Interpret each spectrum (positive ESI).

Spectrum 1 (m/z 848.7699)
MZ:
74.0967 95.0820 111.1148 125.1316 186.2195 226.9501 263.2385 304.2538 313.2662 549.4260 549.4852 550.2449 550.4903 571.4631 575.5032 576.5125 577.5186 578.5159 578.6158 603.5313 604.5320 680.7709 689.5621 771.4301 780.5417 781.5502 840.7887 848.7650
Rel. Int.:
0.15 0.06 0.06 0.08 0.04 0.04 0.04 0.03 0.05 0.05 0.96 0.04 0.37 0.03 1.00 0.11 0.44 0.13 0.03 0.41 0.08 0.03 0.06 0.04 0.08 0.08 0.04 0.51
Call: Ion formula C53H102NO6+; adduct and structure open. Class: Glycerolipids. Observed at 4085 s.
Annotated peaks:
- 848.7650: C53H102NO6+ (precursor)
- 603.5313: C39H71O4+
- 578.5159: C36H68NO4+
- 577.5186: C37H69O4+
- 575.5032: C37H67O4+
- 549.4852: C35H65O4+
- 263.2385: C18H31O+
- 125.1316: C9H17+

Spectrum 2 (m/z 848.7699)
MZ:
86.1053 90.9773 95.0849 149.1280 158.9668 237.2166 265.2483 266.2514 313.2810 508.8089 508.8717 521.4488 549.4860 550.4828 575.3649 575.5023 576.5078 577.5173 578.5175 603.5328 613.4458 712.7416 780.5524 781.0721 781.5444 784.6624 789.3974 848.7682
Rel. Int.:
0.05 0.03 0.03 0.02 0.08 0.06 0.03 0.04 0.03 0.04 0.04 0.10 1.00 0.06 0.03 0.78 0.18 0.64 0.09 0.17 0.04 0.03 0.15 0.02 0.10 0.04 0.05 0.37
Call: Lipid: TG 50:2 (C53H98O6, [M+NH4]+). Observed at 4117 s.
Annotated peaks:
- 848.7682: C53H102NO6+ (precursor)
- 603.5328: C39H71O4+
- 578.5175: C36H68NO4+
- 577.5173: C37H69O4+
- 575.5023: C37H67O4+
- 550.4828: C34H64NO4+
- 549.4860: C35H65O4+

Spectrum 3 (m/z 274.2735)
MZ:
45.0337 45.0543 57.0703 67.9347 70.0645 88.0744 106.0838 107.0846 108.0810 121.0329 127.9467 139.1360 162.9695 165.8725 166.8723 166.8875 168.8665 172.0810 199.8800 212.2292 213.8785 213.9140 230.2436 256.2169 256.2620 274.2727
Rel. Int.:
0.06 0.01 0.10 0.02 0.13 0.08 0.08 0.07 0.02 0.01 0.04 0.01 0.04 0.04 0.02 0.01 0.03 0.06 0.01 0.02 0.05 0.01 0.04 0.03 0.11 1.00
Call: Likely formula C16H35NO2 ([M+H]+, ion C16H36NO2+). Observed at 4130 s.
Chance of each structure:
- Lauryldiethanolamine, CCCCCCCCCCCCN(CCO)CCO as [M+H]+ (38%)
- Palmitic acid, CCCCCCCCCCCCCCCC(=O)O as [M+NH4]+ (6%)
- something else (56%)
Annotated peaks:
- 274.2727: C16H36NO2+ (precursor)
- 256.2620: C16H34NO+ (H2O lost)
- 107.0846: C8H11+
- 88.0744: C4H10NO+
- 70.0645: C4H8N+
- 57.0703: C4H9+
- 45.0337: C2H5O+

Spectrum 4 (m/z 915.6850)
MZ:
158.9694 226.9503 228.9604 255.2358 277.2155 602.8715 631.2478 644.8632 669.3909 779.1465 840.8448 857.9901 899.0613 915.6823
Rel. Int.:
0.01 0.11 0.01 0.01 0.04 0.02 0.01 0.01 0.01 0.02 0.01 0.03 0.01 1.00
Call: Unknown. Observed at 4281 s.

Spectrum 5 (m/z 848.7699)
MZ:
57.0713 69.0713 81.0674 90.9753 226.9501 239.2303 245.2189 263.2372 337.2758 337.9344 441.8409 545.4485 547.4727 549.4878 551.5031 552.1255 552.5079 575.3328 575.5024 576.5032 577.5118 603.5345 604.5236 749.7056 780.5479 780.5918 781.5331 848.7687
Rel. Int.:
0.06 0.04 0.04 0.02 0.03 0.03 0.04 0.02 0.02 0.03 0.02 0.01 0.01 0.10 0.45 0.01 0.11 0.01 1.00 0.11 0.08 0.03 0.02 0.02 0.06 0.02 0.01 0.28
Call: Lipid: TG 50:2 (C53H98O6, [M+NH4]+). Observed at 4211 s.
Annotated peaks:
- 848.7687: C53H102NO6+ (precursor)
- 575.5024: C37H67O4+
- 551.5031: C35H67O4+
- 549.4878: C35H65O4+

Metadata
Organism or sample type: Homo sapiens
Acquired on: 6545 Q-TOF LC/MS
Dataset: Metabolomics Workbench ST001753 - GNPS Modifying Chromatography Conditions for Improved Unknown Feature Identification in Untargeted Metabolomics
Keywords: GNPS
